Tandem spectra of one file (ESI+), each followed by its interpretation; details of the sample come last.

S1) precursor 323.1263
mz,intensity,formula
107.049,4,C7H7O+
147.044,19,C9H7O2+
147.080,4,C10H11O+
259.085,8,
277.095,4,
277.122,37,C19H17O2+
287.106,32,C20H15O2+
295.132,43,C19H19O3+
305.117,56,C20H17O3+
323.128,100,C20H19O4+ precursor
Best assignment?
The ion is C20H19O4+. (p = 1.00). Retention 258 s.

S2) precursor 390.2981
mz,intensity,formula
125.096,21,C8H13O+
145.101,15,C11H13+
149.132,15,C11H17+
215.179,17,C16H23+
227.142,27,
245.153,35,C16H21O2+
309.257,100,C23H33+
337.252,65,C24H33O+
355.263,98,C24H35O2+
372.289,28,C24H38NO2+
Identity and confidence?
The ion is C24H40NO3+. (p = 0.98). Retention 273 s.

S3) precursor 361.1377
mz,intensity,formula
170.060,6,C11H8NO+
186.149,8,
289.154,12,C16H21N2O3+
297.122,11,C17H17N2O3+
301.116,5,
315.133,32,C17H19N2O4+
317.149,5,C17H21N2O4+
333.144,9,C17H21N2O5+
343.128,13,C18H19N2O5+
361.139,100,C18H21N2O6+ precursor
Annotation?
Ion C18H21N2O6+, likely [M+H]+ of C18H20N2O6; structure open. (p = 0.80). Retention 206 s.

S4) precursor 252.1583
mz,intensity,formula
86.096,3,C5H12N+
93.070,2,
95.086,1,
104.107,6,C5H14NO+
187.112,1,
191.106,1,
206.153,23,C13H20NO+
211.144,3,
234.149,58,C14H20NO2+
252.160,100,C14H22NO3+ precursor
Which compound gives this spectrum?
Ion C14H22NO3+, likely [M+H]+ of C14H21NO3; structure open. (p = 0.88). Retention 215 s.
Ranked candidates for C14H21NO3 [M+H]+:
CC(C)CC(NCCc1ccc(O)cc1)C(=O)O, p=0.10
8-(5-hydroxy-6-methyl-2-pyridinyl)octanoic acid, Cc1nc(CCCCCCCC(=O)O)ccc1O, p=0.06
2-[(2-hydroxy-2-phenylethyl)amino]-4-methylpentanoic acid, CC(C)CC(NCC(O)c1ccccc1)C(=O)O, p=0.05
none of these, p=0.79

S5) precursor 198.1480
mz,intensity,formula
69.070,33,C5H9+
107.085,27,C8H11+
115.964,51,
125.002,43,
135.117,85,C10H15+
152.143,84,C10H18N+
153.127,39,C10H17O+
158.003,40,
170.153,24,C10H20NO+
198.149,100,C11H20NO2+ precursor
What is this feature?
The ion is C11H20NO2+. (p = 1.00). Retention 247 s.
Ranked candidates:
azacyclododecane-2,12-dione, O=C1CCCCCCCCCC(=O)N1 as [M+H]+, p=0.09
11-amino-11-oxoundecanoic acid, NC(=O)CCCCCCCCCC(=O)O as [M+H-H2O]+ (in silico), p=0.03
none of these, p=0.88

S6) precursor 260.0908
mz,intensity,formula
79.054,4,C6H7+
103.054,30,C8H7+
107.049,24,C7H7O+
112.039,79,C5H6NO2+
131.049,82,C9H7O+
149.012,9,
149.060,15,C9H9O2+
177.007,4,
214.144,5,
260.091,100,C14H14NO4+ precursor
Annotation?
The ion is C14H14NO4+. (p = 0.98). Retention 189 s.

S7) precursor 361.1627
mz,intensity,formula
213.164,18,C16H21+
215.179,47,C16H23+
241.158,19,C17H21O+
259.169,71,C17H23O2+
261.184,23,C17H25O2+
287.164,100,C18H23O3+
297.086,84,
315.097,23,
333.172,18,
343.091,29,
Identity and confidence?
The ion is C20H25O6+. (p = 0.98). Retention 226 s.

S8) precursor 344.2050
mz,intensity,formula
100.076,100,C5H10NO+
111.044,10,C6H7O2+
118.086,14,C5H12NO2+
163.112,17,C11H15O+
181.122,24,C11H17O2+
191.106,34,
209.117,7,C12H17O3+
227.127,22,C12H19O4+
290.174,6,C17H24NO3+
326.196,6,C17H28NO5+
Which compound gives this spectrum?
Ion C17H30NO6+, likely [M+H]+ of C17H29NO6; structure open. (p = 0.73). Retention 233 s.

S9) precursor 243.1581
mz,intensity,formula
105.070,21,C8H9+
119.085,29,C9H11+
121.101,26,C9H13+
133.101,12,C10H13+
149.012,21,
151.112,13,C10H15O+
161.132,100,C12H17+
169.086,22,C9H13O3+
179.143,23,C12H19O+
231.102,13,
Best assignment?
Ion C13H23O4+, likely [M+H]+ of C13H22O4; structure open. (p = 0.91). Retention 219 s.

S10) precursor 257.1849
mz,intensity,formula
95.085,4,C7H11+
169.133,24,C9H17N2O+
186.149,4,C10H20NO2+
211.144,25,C11H19N2O2+
215.139,7,C10H19N2O3+
221.117,4,
229.097,4,
238.144,8,
239.175,9,C13H23N2O2+
257.186,100,C13H25N2O3+ precursor
Annotation?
The ion is C13H25N2O3+. (p = 0.95). Retention 208 s.

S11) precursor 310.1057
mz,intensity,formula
81.070,6,C6H9+
107.049,8,C7H7O+
135.044,22,C8H7O2+
158.061,5,C10H8NO+
175.063,15,C10H9NO2+•
218.096,48,C16H12N+
232.060,5,C12H10NO4+
236.107,5,C16H14NO+
264.102,100,C17H14NO2+
291.195,3,
Best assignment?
Ion C18H16NO4+, likely [M+H]+ of C18H15NO4; structure open. (p = 0.99). Retention 276 s.
Ranked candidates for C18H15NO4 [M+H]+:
O=C(Cc1c[nH]c2ccccc12)OC(C(=O)O)c1ccccc1 (in silico), p=0.13
O=C(O)Cc1cn(C(C(=O)O)c2ccccc2)c2ccccc12 (in silico), p=0.03
none of these, p=0.84

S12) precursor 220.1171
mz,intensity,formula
83.049,5,C5H7O+
105.963,4,
125.060,17,C7H9O2+
143.070,100,C7H11O3+
155.029,6,
156.050,4,
159.117,4,
185.081,4,C9H13O4+
201.127,3,
203.091,7,C9H15O5+
What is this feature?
Ion C9H18NO5+, likely [M+NH4]+ of C9H14O5; structure open. (p = 0.97). Retention 194 s.

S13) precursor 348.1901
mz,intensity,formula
95.060,12,C5H7N2+
162.103,4,C9H12N3+
174.103,23,C10H12N3+
186.127,11,C13H16N+
260.164,6,C16H22NO2+
268.180,67,C17H22N3+
286.191,80,C17H24N3O+
302.185,6,C17H24N3O2+
304.201,100,C17H26N3O2+
Best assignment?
Formula only (level 4): C18H25N3O4, [M+H]+. Retention 220 s.

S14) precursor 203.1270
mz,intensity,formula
69.070,19,C5H9+
81.070,28,C6H9+
93.070,15,C7H9+
97.101,20,C7H13+
111.117,15,C8H15+
121.101,68,C9H13+
121.958,16,
139.112,100,C9H15O+
161.029,24,
203.127,32,C10H19O4+ precursor
What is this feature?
Ion C10H19O4+, likely [M+H]+ of C10H18O4; structure open. Class: Fatty Acyls. (p = 0.96). Retention 260 s.
Ranked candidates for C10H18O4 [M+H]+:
Sebacic acid, O=C(O)CCCCCCCCC(=O)O, p=0.50
none of these, p=0.50

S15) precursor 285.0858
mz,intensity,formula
125.096,2,
221.117,2,
239.083,7,
243.112,3,
249.066,14,C15H9N2O2+
257.092,100,C14H13N2O3+
267.076,85,C15H11N2O3+
285.087,79,C15H13N2O4+ precursor
What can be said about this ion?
The ion is C15H13N2O4+. (p = 1.00). Retention 198 s.

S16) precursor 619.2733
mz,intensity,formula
166.086,43,C9H12NO2+
259.107,15,C14H15N2O3+
285.123,100,C16H17N2O3+
311.103,25,C17H15N2O4+
435.178,11,
436.186,31,C24H26N3O5+
448.186,26,C25H26N3O5+
450.201,61,C25H28N3O5+
462.166,16,C25H24N3O6+
476.181,40,C26H26N3O6+
Identity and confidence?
Ion C33H39N4O8+, likely [M+H]+ of C33H38N4O8; structure open. Class: Tetrapyrroles and derivatives. (p = 0.97). Retention 241 s.

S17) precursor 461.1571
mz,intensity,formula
147.044,17,C9H7O2+
149.060,100,C9H9O2+
225.091,11,C15H13O2+
253.086,13,C16H13O3+
267.101,14,C17H15O3+
277.086,10,C18H13O3+
279.101,20,C18H15O3+
295.096,45,C18H15O4+
425.138,11,C27H21O5+
443.149,14,C27H23O6+
Which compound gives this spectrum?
The ion is C27H25O7+. (p = 0.95). Retention 254 s.

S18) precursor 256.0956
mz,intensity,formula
113.071,4,
165.070,5,C13H9+
171.022,4,
182.096,69,C13H12N+
187.016,3,
189.031,3,
210.091,38,C14H12NO+
228.102,100,C14H14NO2+
What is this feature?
Ion C15H14NO3+, likely [M+H]+ of C15H13NO3; structure open. (p = 0.80). Retention 263 s.
Ranked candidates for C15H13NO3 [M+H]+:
O=Cc1ccc2n1C(Cc1ccccc1)C(=O)OC2, p=0.31
none of these, p=0.69

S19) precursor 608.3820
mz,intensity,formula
70.065,2,
87.044,10,C4H7O2+
89.060,100,C4H9O2+ (piece *CCOCCO)
116.070,2,
133.086,62,C6H13O3+ (piece *CCOCCOCCO)
158.182,2,
177.112,7,C8H17O4+ (piece *CCOCCOCCOCCO)
311.139,2,
313.156,3,
What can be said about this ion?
C26H54O14, seen as [M+NH4]+; assigned to HO-PEG13-OH, OCCOCCOCCOCCOCCOCCOCCOCCOCCOCCOCCOCCOCCO. Class: Organooxygen compounds. (p = 0.97). Retention 208 s.
Ranked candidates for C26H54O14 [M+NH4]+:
HO-PEG13-OH, OCCOCCOCCOCCOCCOCCOCCOCCOCCOCCOCCOCCOCCO, p=0.97
none of these, p=0.03

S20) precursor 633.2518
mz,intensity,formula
110.060,13,C6H8NO+
148.076,75,C9H10NO+
154.050,36,C7H8NO3+
190.050,6,C10H8NO3+
289.154,85,C16H21N2O3+
301.118,100,C16H17N2O4+
392.198,10,
434.206,33,C25H28N3O4+
435.216,7,
460.186,12,C26H26N3O5+
Identity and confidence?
Ion C33H37N4O9+, likely [M+H]+ of C33H36N4O9; structure open. (p = 0.92). Retention 272 s.

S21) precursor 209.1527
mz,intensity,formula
84.960,32,
93.070,24,C7H9+
107.085,67,C8H11+
121.101,30,C9H13+
135.023,45,
139.075,21,C8H11O2+
163.148,100,C12H19+
173.039,29,
191.143,20,C13H19O+
209.153,25,C13H21O2+ precursor
Best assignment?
The ion is C13H21O2+. (p = 1.00). Retention 213 s.

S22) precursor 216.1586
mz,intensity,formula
133.927,8,
135.117,25,C10H15+
151.938,15,
152.143,24,C10H18N+
153.127,15,C10H17O+
170.154,13,C10H20NO+
180.138,8,C11H18NO+
193.076,13,
198.149,100,C11H20NO2+
198.185,11,
What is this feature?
Ion C11H22NO3+, likely [M+H]+ of C11H21NO3; structure open. (p = 0.97). Retention 246 s.
Ranked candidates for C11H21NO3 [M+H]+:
11-amino-11-oxoundecanoic acid, NC(=O)CCCCCCCCCC(=O)O (in silico), p=0.19
11-amino-2-oxoundecanoic acid, NCCCCCCCCCC(=O)C(=O)O, p=0.03
none of these, p=0.78

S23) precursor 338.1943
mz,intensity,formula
83.049,3,C5H7O+
101.060,12,C5H9O2+
107.086,2,C8H11+
125.096,6,C8H13O+
220.133,17,C13H18NO2+
221.129,5,
238.143,25,C13H20NO3+
302.176,3,
320.183,9,
338.196,100,C18H28NO5+ precursor
Identity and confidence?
The ion is C18H28NO5+. (p = 0.98). Retention 205 s.
Ranked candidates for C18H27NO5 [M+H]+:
Neosarranicine, CC=C(C)C(=O)OC1CCN2CCC(COC(=O)C(=CC)CO)C12, p=0.11
3,6-tigloyloxy-7-hydroxytropane, CC=C(C)C(=O)OC1CC2C(O)C(OC(=O)C(C)=CC)C(C1)N2C, p=0.05
none of these, p=0.84

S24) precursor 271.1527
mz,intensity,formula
83.085,27,C6H11+
93.070,32,C7H9+
111.080,23,C7H11O+
123.044,23,C7H7O2+
139.075,78,C8H11O2+
157.086,100,C8H13O3+
169.086,69,C9H13O3+
189.127,26,C13H17O+
197.081,32,C10H13O4+
253.143,35,C14H21O4+
What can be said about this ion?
The ion is C14H23O5+. (p = 0.93). Retention 234 s.

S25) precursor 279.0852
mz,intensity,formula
86.096,3,
149.023,5,C8H5O3+
189.054,20,C11H9O3+
217.049,50,C12H9O4+
233.080,4,C13H13O4+
243.064,2,
261.075,100,C14H13O5+
Identity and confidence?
Ion C14H15O6+, likely [M+H]+ of C14H14O6; structure open. (p = 0.78). Retention 196 s.

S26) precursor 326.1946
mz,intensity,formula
100.076,21,C5H10NO+
173.096,15,C12H13O+
192.102,19,C11H14NO2+
208.133,71,C12H18NO2+
262.180,28,C16H24NO2+
272.164,45,C17H22NO2+
280.190,31,C16H26NO3+
290.174,100,C17H24NO3+
308.185,49,C17H26NO4+
326.196,47,C17H28NO5+ precursor
Which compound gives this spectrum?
The ion is C17H28NO5+. (p = 0.99). Retention 233 s.

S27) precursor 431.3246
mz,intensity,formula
125.096,12,C8H13O+
215.179,11,C16H23+
227.143,12,C16H19O+
245.153,25,C16H21O2+
309.257,86,C23H33+
319.241,10,C24H31+
337.252,56,C24H33O+
355.262,100,C24H35O2+
372.289,48,C24H38NO2+
390.299,68,C24H40NO3+
Annotation?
The ion is C26H43N2O3+. This ion alone may not settle the call. (p = 0.93). Retention 273 s.

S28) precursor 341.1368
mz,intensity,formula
81.070,10,C6H9+
95.086,12,C7H11+
109.101,11,C8H13+
126.091,16,
147.044,16,C9H7O2+
277.122,41,C19H17O2+
287.107,23,C20H15O2+
295.134,42,C19H19O3+
305.117,40,C20H17O3+
323.127,100,C20H19O4+
Best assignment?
The ion is C20H21O5+. (p = 1.00). Retention 259 s.

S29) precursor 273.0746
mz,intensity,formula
107.049,38,C7H7O+
119.049,100,C8H7O+
123.044,80,C7H7O2+
147.044,19,C9H7O2+
151.039,18,C8H7O3+
163.039,32,C9H7O3+
195.101,12,
243.065,11,C14H11O4+
255.173,11,
273.075,66,C15H13O5+ precursor
What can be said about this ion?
Ion C15H13O5+, likely [M+H]+ of C15H12O5; structure open. (p = 0.79). Retention 205 s.

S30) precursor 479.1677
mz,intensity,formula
133.065,43,C9H9O+
149.060,100,C9H9O2+
253.086,28,C16H13O3+
261.091,17,C18H13O2+
269.190,16,
279.102,70,C18H15O3+
295.097,47,C18H15O4+
311.091,16,C18H15O5+
425.139,23,C27H21O5+
443.147,27,C27H23O6+
Which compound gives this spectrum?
The ion is C27H27O8+. (p = 0.97). Retention 253 s.

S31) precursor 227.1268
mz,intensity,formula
119.085,5,C9H11+
120.081,5,
121.101,100,C9H13+
149.096,6,C10H13O+
163.111,25,C11H15O+
180.101,6,
181.122,15,C11H17O2+
191.106,30,C12H15O2+
209.117,9,C12H17O3+
227.127,8,C12H19O4+ precursor
Annotation?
Level 3: related to the [M+H]+ ion of 2-Methyl-3-methoxy-4-phenylbutyric acid, COC(Cc1ccccc1)C(C)C(=O)O, with +H2O (+18.0106 Da). Ion formula C12H19O4+. The scaffold is a hypothesis. Retention 199 s.

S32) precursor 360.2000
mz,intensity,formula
86.096,4,
100.076,3,
101.060,8,C5H9O2+
126.091,10,C7H12NO+
128.070,77,C6H10NO2+
144.102,6,C7H14NO2+
156.065,100,C7H10NO3+
174.076,91,C7H12NO4+
200.139,4,
314.196,8,C16H28NO5+
Best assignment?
The ion is C17H30NO7+. Class: Carboxylic acids and derivatives. (p = 0.97). Retention 192 s.

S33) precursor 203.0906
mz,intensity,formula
83.049,33,C5H7O+
121.958,5,
125.060,53,C7H9O2+
143.070,100,C7H11O3+
161.029,24,
162.034,7,
162.055,63,
163.018,18,
181.028,9,
203.088,17,
What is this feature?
The ion is C9H15O5+. This ion alone may not settle the call. (p = 0.98). Retention 194 s.

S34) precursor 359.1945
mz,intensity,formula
144.081,15,C10H10N+
180.081,46,C13H10N+
188.070,15,C11H10NO2+
196.075,10,C13H10NO+
282.148,10,C18H20NO2+
286.180,44,C18H24NO2+
296.164,11,C19H22NO2+
306.148,10,C20H20NO2+
324.159,35,C20H22NO3+
342.169,100,C20H24NO4+
What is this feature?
Ion C20H27N2O4+, likely [M+H]+ of C20H26N2O4; structure open. (p = 0.87). Retention 236 s.
Ranked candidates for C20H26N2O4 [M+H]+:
O=C(O)CCCCCCCC1NC(C(=O)O)Cc2c1[nH]c1ccccc21 (in silico), p=0.17
none of these, p=0.83

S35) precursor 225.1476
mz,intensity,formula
93.070,9,C7H9+
105.070,14,C8H9+
119.085,30,C9H11+
121.101,18,C9H13+
161.132,100,C12H17+
165.055,13,
179.143,35,C12H19O+
189.127,9,C13H17O+
207.138,19,C13H19O2+
225.146,38,C13H21O3+ precursor
Identity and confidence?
Ion C13H21O3+, likely [M+H]+ of C13H20O3; structure open. (p = 0.90). Retention 221 s.

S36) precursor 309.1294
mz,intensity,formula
81.070,5,C6H9+
95.086,3,C7H11+
107.086,5,C8H11+
109.065,4,C7H9O+
124.076,5,
247.130,18,C13H20NaO3+
273.185,5,
291.120,66,C14H20NaO5+
291.195,4,
309.131,100,C14H22NaO6+ precursor
What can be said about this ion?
Ion C14H22NaO6+, likely [M+Na]+ of C14H22O6; structure open. (p = 0.96). Retention 216 s.

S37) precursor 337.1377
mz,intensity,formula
136.076,80,C8H10NO+
138.055,20,C7H8NO2+
154.086,7,C8H12NO2+
164.070,100,C9H10NO2+
166.050,64,C8H8NO3+
182.081,18,C9H12NO3+
274.105,5,
301.117,16,C16H17N2O4+
302.101,13,C16H16NO5+
319.128,54,C16H19N2O5+
Annotation?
The ion is C16H21N2O6+. (p = 0.98). Retention 192 s.

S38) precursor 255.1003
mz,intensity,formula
81.070,9,C6H9+
95.085,8,
107.049,49,C7H7O+
123.044,100,C7H7O2+
145.065,56,C10H9O+
161.060,22,C10H9O2+
180.102,7,
219.137,13,
227.070,8,C14H11O3+
255.100,32,C16H15O3+ precursor
Annotation?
The ion is C16H15O3+. (p = 1.00). Retention 232 s.

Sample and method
Species: Ovis aries
MS platform: Q Exactive
Study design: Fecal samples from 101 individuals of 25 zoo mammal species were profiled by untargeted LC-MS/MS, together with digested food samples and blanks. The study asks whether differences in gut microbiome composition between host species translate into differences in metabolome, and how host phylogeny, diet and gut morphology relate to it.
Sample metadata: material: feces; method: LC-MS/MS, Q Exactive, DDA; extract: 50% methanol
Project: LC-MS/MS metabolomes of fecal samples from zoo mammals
